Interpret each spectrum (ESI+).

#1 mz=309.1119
165.0697:5 C13H9+
192.0931:14 C15H12+•
193.0646:4 C14H9O+
207.1165:9 C16H15+
220.0879:7 C16H12O+•
235.1115:15 C17H15O+ loss of C2H2O3
248.0462:4
248.0827:11 C17H12O2+•
249.0544:25 C16H9O3+ loss of C3H8O
262.0622:7 C17H10O3+•
263.0703:4 C17H11O3+ loss of C2H6O
263.1062:14 C18H15O2+ loss of CH2O2
266.0571:19 C16H10O4+•
267.0652:8 C16H11O4+ loss of C3H6
273.0903:4
276.0776:24 C18H12O3+•
279.0655:4 C17H11O4+ loss of C2H6
280.0730:12 C17H12O4+•
291.1011:69 C19H15O3+ loss of H2O
292.1038:4
294.0884:8 C18H14O4+•
309.1117:100 C19H17O4+ precursor
-> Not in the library, but it fragments like Tanshinone Iia (Cc1coc2c1C(=O)C(=O)c1c-2ccc2c1CCCC2(C)C) offset by +13.9793 = +O -H2. Formula C19H16O4, [M+H]+. Reads as CH2 oxidized to a carbonyl. The formula is firmer than the structure. CE 27.5.

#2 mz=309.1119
165.0702:6 C13H9+
166.0774:5
167.0856:7 C13H11+
179.0855:7 C14H11+
194.1095:4
195.0804:5 C14H11O+
209.1319:4 C16H17+ loss of C3O4
222.0675:5
222.1027:4
223.0753:28 C15H11O2+ loss of C4H6O2
235.0754:9 C16H11O2+ loss of C3H6O2
235.1106:4
236.0830:9 C16H12O2+•
237.0907:8 C16H13O2+ loss of C3H4O2
247.1120:8 C18H15O+ loss of CH2O3
249.0905:3 C17H13O2+ loss of C2H4O2
250.0989:10 C17H14O2+•
263.1064:4 C18H15O2+ loss of CH2O2
265.1222:66 C18H17O2+ loss of CO2
266.1256:3
291.1003:3
309.1118:100 C19H17O4+ precursor
-> Likely formula C19H16O4 ([M+H]+, ion C19H17O4+). CE 27.5.
Candidates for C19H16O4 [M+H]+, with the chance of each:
- Cc1coc2c1c(=O)oc(=O)c1c3c(ccc12)C(C)(C)CC=C3 (in silico), p=12%
- Cc1coc2c1C(=O)c1ccc3c(c1C2=O)C(=O)CCC3(C)C, p=4%
- other, p=84%

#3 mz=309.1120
183.0439:4 C12H7O2+
192.0931:5
195.0804:2
197.0595:3 C13H9O2+
201.0547:4 C12H9O3+
201.0906:2
207.1166:4 C16H15+
210.1040:1
211.0388:27 C13H7O3+ loss of C6H10O
220.0882:2
224.0827:2
235.1114:6 C17H15O+ loss of C2H2O3
238.0985:4
239.1064:4 C16H15O2+ loss of C3H2O2
248.0826:5
251.0699:8 C16H11O3+ loss of C3H6O
263.1064:9 C18H15O2+ loss of CH2O2
266.0935:7 C17H14O3+•
281.1169:60 C18H17O3+ loss of CO
282.1202:4
294.0886:2
309.1115:100 C19H17O4+ precursor
-> The ion is C19H17O4+. CE 27.5.

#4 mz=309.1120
81.0705:5
143.0853:5
171.0804:6 C12H11O+
179.0849:3 C14H11+
192.0933:12 C15H12+•
193.1007:3
199.0751:22 C13H11O2+
202.0777:3
207.1169:8
211.1115:11 C15H15O+ loss of C4H2O3
217.1012:4
219.0803:7 C16H11O+ loss of C3H6O3
220.0880:15 C16H12O+•
235.1115:26 C17H15O+ loss of C2H2O3
245.0955:5 C18H13O+ loss of CH2O2 + H2O
248.0829:14 C17H12O2+•
263.1063:43 C18H15O2+ loss of CH2O2
266.0932:8 C17H14O3+•
267.0651:3
281.1169:58 C18H17O3+ loss of CO
291.1012:14 C19H15O3+ loss of H2O
309.1115:100 C19H17O4+ precursor
-> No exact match. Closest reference: Dihydrotanshinone i, Cc1cccc2c3c(ccc12)C1=C(C(=O)C3=O)C(C)CO1 ([M+H]+ 279.1016), shifted by +30.0106 (+CH2O). So [M+H]+ of C19H16O4. The formula is firmer than the structure. CE 27.5.

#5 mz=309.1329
69.0342:7 C4H5O+
79.0549:4
81.0340:7 C5H5O+
91.0546:4 C7H7+
99.0443:9 C5H7O2+
103.0544:4 C8H7+
105.0703:40 C8H9+
109.0286:3
119.0489:4
122.0362:5
127.0390:13 C6H7O3+
133.0648:65 C9H9O+
137.0596:100 C8H9O2+
147.0440:19 C9H7O2+
165.0909:34 C10H13O2+
171.0808:5 C12H11O+
179.0854:3
203.0697:12 C12H11O3+
231.1013:25 C14H15O3+ loss of C2H6O3
235.0752:8
245.0804:6 C14H13O4+ loss of C2H8O2
291.1227:23 C16H19O5+ loss of H2O
-> The ion is C16H21O6+. CE 27.5.

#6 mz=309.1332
69.0342:5 C4H5O+
79.0548:6 C6H7+
81.0341:4 C5H5O+
99.0444:10 C5H7O2+
105.0702:35 C8H9+
119.0492:4 C8H7O+
122.0363:7
127.0391:14 C6H7O3+
133.0648:63 C9H9O+
137.0597:100 C8H9O2+
147.0441:11 C9H7O2+
165.0910:40 C10H13O2+
177.0548:7 C10H9O3+
178.0778:5
179.0854:5 C14H11+
183.1012:4 C10H15O3+
203.0699:11 C12H11O3+
231.1016:22 C14H15O3+ loss of C2H6O3
235.0752:12
245.0809:6 C14H13O4+ loss of C2H8O2
291.1222:28 C16H19O5+ loss of H2O
309.1337:4 C16H21O6+ precursor
-> The ion is C16H21O6+. CE 27.5.

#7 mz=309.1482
59.0499:8 C3H7O+
205.1013:6 C16H13+
219.0804:6 C16H11O+ loss of C4H10O2
221.0962:7 C16H13O+ loss of C4H8O2
233.0958:46 C17H13O+ loss of C3H8O2
234.1016:6
236.0829:9
248.1197:6
249.0907:9 C17H13O2+ loss of C3H8O
251.1065:97 C17H15O2+ loss of C3H6O
252.1097:5
261.0913:6 C18H13O2+ loss of C2H8O
263.1063:5 C18H15O2+ loss of C2H6O
263.1424:9 C19H19O+ loss of CH2O2
273.1269:6 C20H17O+ loss of 2 H2O
275.1064:11 C19H15O2+ loss of CH6O
276.1142:22 C19H16O2+•
289.1219:15
291.1376:100 C20H19O2+ loss of H2O
292.1406:6
292.2339:5
309.1478:26 C20H21O3+ precursor
-> The ion is C20H21O3+. CE 27.5.

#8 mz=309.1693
81.0705:21 C6H9+
85.0653:29 C5H9O+
91.0547:24 C7H7+
93.0703:19 C7H9+
105.0703:54 C8H9+
117.0702:21 C9H9+
119.0858:21 C9H11+
128.0621:16 C10H8+•
129.0698:27 C10H9+
131.0855:33 C10H11+
143.0856:52 C11H11+
145.1012:62 C11H13+
155.0851:16 C12H11+
157.1014:23 C12H13+
159.1165:22 C12H15+
161.0961:25 C11H13O+
173.0958:33 C12H13O+
185.1323:41 C14H17+
203.1433:22 C14H19O+
213.1272:34 C15H17O+ loss of C2H8O4
231.1378:100 C15H19O2+ loss of C2H6O3
249.0905:18
-> The ion is C17H25O5+. Class: Prenol lipids. CE 27.5.

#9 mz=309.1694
81.0705:18 C6H9+
91.0548:51 C7H7+
95.0497:18 C6H7O+
105.0702:83 C8H9+
117.0701:27 C9H9+
119.0859:20 C9H11+
129.0701:20 C10H9+
131.0857:47 C10H11+
133.1012:20 C10H13+
143.0856:55 C11H11+
145.1012:100 C11H13+
155.0855:21 C12H11+
157.1011:20 C12H13+
161.0961:32 C11H13O+
173.0964:45 C12H13O+
185.1324:28 C14H17+
191.1065:28 C12H15O2+
203.1430:20 C14H19O+
211.0389:39
213.1271:25 C15H17O+ loss of C2H8O4
231.1377:42 C15H19O2+ loss of C2H6O3
281.1170:90
-> The ion is C17H25O5+. Class: Prenol lipids. CE 27.5.

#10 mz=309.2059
57.0344:33 C3H5O+
67.0551:42 C5H7+
79.0548:26 C6H7+
81.0704:32 C6H9+
85.0654:35 C5H9O+
91.0548:28 C7H7+
93.0703:22 C7H9+
95.0496:38 C6H7O+
95.0859:18 C7H11+
105.0703:26 C8H9+
107.0856:18 C8H11+
109.0652:39 C7H9O+
113.0600:100 C6H9O2+
119.0859:16 C9H11+
131.0858:21 C10H11+
135.0807:36 C9H11O+
145.1010:16 C11H13+
217.1587:14 C15H21O+ loss of C3H8O3
231.1385:17 C15H19O2+ loss of C3H10O2
273.1843:19 C18H25O2+ loss of 2 H2O
291.1949:68 C18H27O3+ loss of H2O
309.2051:23 C18H29O4+ precursor
-> The ion is C18H29O4+. CE 27.5.
Candidates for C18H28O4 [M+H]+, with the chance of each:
- 9-L1-PhytoP (LMFA02030005), CCC1=C(C=CC(O)CCCCCCCC(=O)O)CCC1=O, p=11%
- other, p=89%

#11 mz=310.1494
55.0550:3
56.9658:4
57.0707:5 C4H9+
61.0291:2
67.0550:24 C5H7+
69.0341:5 C4H5O+
71.0499:41 C4H7O+
85.0290:11 C4H5O2+
85.0654:12 C5H9O+
95.0496:6 C6H7O+
97.0291:3
98.9761:5
113.0600:100 C6H9O2+
127.0395:3
131.0703:36 C6H11O3+
-> Likely formula C12H20O8 ([M+NH4]+, ion C12H24NO8+). CE 27.5.

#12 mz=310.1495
57.0707:6 C4H9+
67.0551:23 C5H7+
69.0342:7 C4H5O+
70.0273:8
71.0499:32 C4H7O+
85.0290:29 C4H5O2+
85.0652:9 C5H9O+
95.0496:12 C6H7O+
97.0290:7 C5H5O2+
99.0450:3
113.0600:100 C6H9O2+
127.0390:7 C6H7O3+
131.0703:78 C6H11O3+
145.0496:9 C6H9O4+
201.0842:3
-> Likely formula C12H20O8 ([M+NH4]+, ion C12H24NO8+). CE 27.5.

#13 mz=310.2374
55.0551:78 C4H7+
57.0706:14 C4H9+
69.0705:24 C5H9+
69.9166:14
81.0705:17 C6H9+
83.0861:96 C6H11+
85.0654:17 C5H9O+
93.0704:20 C7H9+
95.0496:73 C6H7O+
95.0860:16 C7H11+
97.1016:14 C7H13+
105.0703:19 C8H9+
107.0860:40 C8H11+
109.0648:19 C7H9O+
119.0855:19 C9H11+
135.0805:100 C9H11O+
147.1167:14 C11H15+
165.1269:38 C11H17O+
175.1116:15
209.1167:19 C12H17O3+
235.1690:25 C15H23O2+ loss of C3H9NO
237.1121:14
-> Likely formula C18H28O3 ([M+NH4]+, ion C18H32NO3+). CE 27.5.

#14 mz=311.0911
165.0698:13 C13H9+
166.0776:11 C13H10+•
178.0776:7
181.1015:8 C14H13+
191.0853:16 C15H11+
194.0725:9
209.0960:17 C15H13O+
219.0802:19 C16H11O+ loss of C2H4O4
221.0957:8
222.0671:10
223.0755:11 C15H11O2+ loss of C3H4O3
227.0699:8 C14H11O3+ loss of C4H4O2
237.0908:55 C16H13O2+ loss of C2H2O3
247.0753:10 C17H11O2+ loss of CH2O2 + H2O
251.0704:11 C16H11O3+ loss of C2H4O2
265.0858:100 C17H13O3+ loss of CH2O2
267.0650:8
268.0723:12
275.0694:7
283.0963:31 C17H15O4+ loss of CO
293.0799:26
311.0908:19 C18H15O5+ precursor
-> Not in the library, but it fragments like Dihydrotanshinone i (Cc1cccc2c3c(ccc12)C1=C(C(=O)C3=O)C(C)CO1) offset by +31.9898 = +O2. Ion C18H15O5+, neutral C18H14O5. The link is tentative. CE 27.5.

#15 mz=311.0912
98.9846:3
128.0621:3
129.0699:7 C10H9+
141.0700:3
157.0647:18 C11H9O+
165.0699:5 C13H9+
178.0776:7
179.0854:4
185.0596:31 C12H9O2+
187.0389:4 C11H7O3+
193.1007:4
211.0753:7 C14H11O2+
221.0603:3
221.0958:5 C16H13O+ loss of C2H2O4
223.0750:4
225.0905:4
239.0700:28 C15H11O3+ loss of C3H4O2
249.0905:6 C17H13O2+ loss of CH2O3
265.0856:8 C17H13O3+ loss of CH2O2
267.1013:100 C17H15O3+ loss of CO2
268.1048:6
311.0907:6 C18H15O5+ precursor
-> Likely formula C18H14O5 ([M+H]+, ion C18H15O5+). CE 27.5.
Candidates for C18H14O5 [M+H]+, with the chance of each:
- CC1(C)Oc2cc3c(cc2C2OC(=O)OC21)oc1ccccc13, p=7%
- CC1(C)Oc2ccc3oc4ccccc4c3c2C2OC(=O)OC21, p=3%
- other, p=90%

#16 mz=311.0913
165.0698:15 C13H9+
166.0776:16 C13H10+•
181.1010:14 C14H13+
190.0775:9
191.0854:21 C15H11+
195.0801:8 C14H11O+
209.0963:7 C15H13O+
219.0801:26 C16H11O+ loss of C2H4O4
222.0673:12 C15H10O2+•
223.0753:32 C15H11O2+ loss of C3H4O3
237.0907:58 C16H13O2+ loss of C2H2O3
238.0624:12 C15H10O3+•
247.0751:20 C17H11O2+ loss of CH2O2 + H2O
251.0698:21 C16H11O3+ loss of C2H4O2
265.0858:100 C17H13O3+ loss of CH2O2
266.0890:7
267.0648:18 C16H11O4+ loss of C2H4O
268.0721:6
269.0813:7 C16H13O4+ loss of C2H2O
281.0808:8 C17H13O4+ loss of CH2O
293.0807:12 C18H13O4+ loss of H2O
311.0912:14 C18H15O5+ precursor
-> Likely formula C18H14O5 ([M+H]+, ion C18H15O5+). CE 27.5.

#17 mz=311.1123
57.0343:14 C3H5O+
69.0342:51 C4H5O+
81.0340:19 C5H5O+
85.0290:28 C4H5O2+
97.0289:40 C5H5O2+
107.0494:13 C7H7O+
119.0492:14 C8H7O+
127.0389:31 C6H7O3+
131.0493:18 C9H7O+
137.0596:100 C8H9O2+
147.0441:20 C9H7O2+
149.0595:23 C9H9O2+
163.0752:18 C10H11O2+
167.0704:13 C9H11O3+
175.0754:16 C11H11O2+
177.0547:40 C10H9O3+
179.0701:15 C10H11O3+
187.0752:13 C12H11O2+
191.0702:39 C11H11O3+
197.0594:13 C13H9O2+
203.0699:17 C12H11O3+
229.0850:20
-> The ion is C15H19O7+. CE 27.5.

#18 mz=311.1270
209.1163:5
222.1042:2 C16H14O+•
223.0753:4 C15H11O2+ loss of C4H8O2
235.0746:4
236.0825:2
237.1283:3 C17H17O+ loss of C2H2O3
247.1111:3 C18H15O+ loss of CH2O2 + H2O
249.0916:2 C17H13O2+ loss of C2H6O2
250.0989:5 C17H14O2+•
251.0700:5 C16H11O3+ loss of C3H8O
251.1064:4 C17H15O2+ loss of C2H4O2
265.1223:17 C18H17O2+ loss of CH2O2
267.0649:5 C16H11O4+ loss of C3H8
268.0728:24 C16H12O4+•
269.0798:4
275.1068:6 C19H15O2+ loss of 2 H2O
278.0934:8 C18H14O3+•
281.0806:11 C17H13O4+ loss of C2H6
282.0883:13 C17H14O4+•
293.1171:17 C19H17O3+ loss of H2O
296.1041:12 C18H16O4+•
311.1274:100 C19H19O4+ precursor
-> Level 3: related to the [M+H]+ ion of Cryptotanshinone, CC1COC2=C1C(=O)C(=O)c1c2ccc2c1CCCC2(C)C, with +O -H2 (+13.9793 Da). So [M+H]+ of C19H18O4. Suggests CH2 oxidized to a carbonyl. The formula is firmer than the structure. CE 27.5.

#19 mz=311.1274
57.0706:11 C4H9+
68.9979:10 C3HO2+
169.0645:50 C12H9O+
189.0699:8 C15H9+
190.0774:44 C15H10+•
205.1011:75 C16H13+
209.1174:22
218.0725:25 C16H10O+•
223.1116:9 C16H15O+ loss of C3H4O3
232.0882:10
233.0957:79 C17H13O+ loss of C2H6O3
237.1120:18
239.0702:47 C15H11O3+ loss of C4H8O
250.0984:19 C17H14O2+•
251.1062:15 C17H15O2+ loss of C2H4O2
261.0908:100 C18H13O2+ loss of CH6O2
265.1216:36
275.1058:13
279.1011:26 C18H15O3+ loss of CH4O
283.1695:8
293.1171:69 C19H17O3+ loss of H2O
311.1266:37 C19H19O4+ precursor
-> The ion is C19H19O4+. CE 27.5.

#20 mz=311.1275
179.0852:5 C14H11+
189.0693:5 C15H9+
193.1018:4 C15H13+
203.0854:5 C16H11+
204.0930:16 C16H12+•
219.1165:16 C17H15+ loss of C2H4O4
222.1025:5
223.0753:5 C15H11O2+ loss of C4H8O2
229.1009:4 C18H13+ loss of CH6O4
232.0886:10
235.0758:5 C16H11O2+ loss of C3H8O2
247.1115:45 C18H15O+ loss of CH2O2 + H2O
250.0999:5
251.0700:10 C16H11O3+ loss of C3H8O
260.0828:8
263.0701:7 C17H11O3+ loss of C2H8O
265.1216:9
275.1065:31 C19H15O2+ loss of 2 H2O
278.0936:25 C18H14O3+•
293.1169:100 C19H17O3+ loss of H2O
294.1202:5
311.1275:92 C19H19O4+ precursor
-> The ion is C19H19O4+. CE 27.5.

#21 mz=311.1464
56.9655:2
81.0700:1 C6H9+
98.9758:3
107.0491:1 C7H7O+
109.0655:1 C7H9O+
111.0056:5 C3H4NaO3+
116.9861:4
134.9964:2
137.0599:4 C8H9O2+
147.0447:1 C9H7O2+
149.0599:1 C9H9O2+
195.0639:1 C8H12NaO4+
205.1198:8 C11H18NaO2+
219.0813:2
227.0217:2
231.1360:3 C13H20NaO2+ loss of CH4O4
251.1058:2
279.1020:2
283.0598:1
293.1358:4 C14H22NaO5+ loss of H2O
295.9976:1
311.1465:100 C14H24NaO6+ precursor
-> The ion is C14H24NaO6+. CE 27.5.

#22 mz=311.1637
57.0707:9 C4H9+
111.0445:5 C6H7O2+
137.0597:4 C8H9O2+
153.0546:5 C8H9O3+
209.1169:26 C12H17O3+
233.0960:5 C17H13O+ loss of C3H10O2
235.0758:5
235.1117:10 C17H15O+ loss of C3H8O2
237.1112:23
247.1118:8 C18H15O+ loss of C2H8O2
251.1058:15
253.1225:5 C17H17O2+ loss of C3H6O
255.1224:5
264.1147:4 C18H16O2+•
265.1225:5 C18H17O2+ loss of C2H6O
275.1063:17
278.0930:6
279.1376:14 C19H19O2+ loss of CH4O
281.1174:9 C18H17O3+ loss of C2H6
293.1160:17
296.1406:34 C19H20O3+•
311.1630:100 C20H23O3+ precursor
-> The ion is C20H23O3+. CE 27.5.

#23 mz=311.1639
55.0186:1 C3H3O+
55.0550:2 C4H7+
57.0706:2 C4H9+
69.0706:3 C5H9+
71.0499:6 C4H7O+
79.0549:1 C6H7+
81.0705:1 C6H9+
83.0863:2 C6H11+
97.1015:1 C7H13+
135.0442:2 C8H7O2+
161.0961:1 C11H13O+
198.0675:1 C13H10O2+•
209.1161:2
211.0748:1 C14H11O2+
213.1268:1 C15H17O+ loss of C5H6O2
225.0909:5 C15H13O2+ loss of C5H10O
227.1065:8 C15H15O2+ loss of C5H8O
237.1122:2
240.1140:7 C16H16O2+•
241.1229:2 C16H17O2+ loss of C4H6O
267.1008:1
311.1637:100 C20H23O3+ precursor
-> The ion is C20H23O3+. CE 27.5.

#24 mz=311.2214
55.0186:35 C3H3O+
55.0551:52 C4H7+
57.0708:20 C4H9+
67.0550:38 C5H7+
69.0706:25 C5H9+
79.0548:52 C6H7+
81.0704:77 C6H9+
83.0497:37 C5H7O+
83.0860:28 C6H11+
91.0548:31 C7H7+
93.0704:34 C7H9+
95.0861:32 C7H11+
97.0653:38 C6H9O+
97.1016:45 C7H13+
105.0701:34 C8H9+
107.0858:100 C8H11+
125.0962:70 C8H13O+
189.1118:30 C9H17O4+
209.1171:71 C12H17O3+
237.1115:49
275.2002:68 C18H27O2+ loss of 2 H2O
293.2104:52
-> The ion is C18H31O4+. Class: Fatty Acyls. CE 27.5.

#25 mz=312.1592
69.0780:11
69.0821:16
82.9928:3
234.1024:5
235.0747:8 C16H11O2+ loss of C3H11NO
244.0759:4
249.1276:13 C18H17O+ loss of CH5NO2
251.1064:5 C17H15O2+ loss of C2H7NO
252.0773:6
262.0970:7
277.1223:31 C19H17O2+ loss of H2O + NH3
280.1106:7
295.1325:100 C19H19O3+ loss of NH3
296.1356:7
-> The ion is C19H22NO3+. CE 27.5.
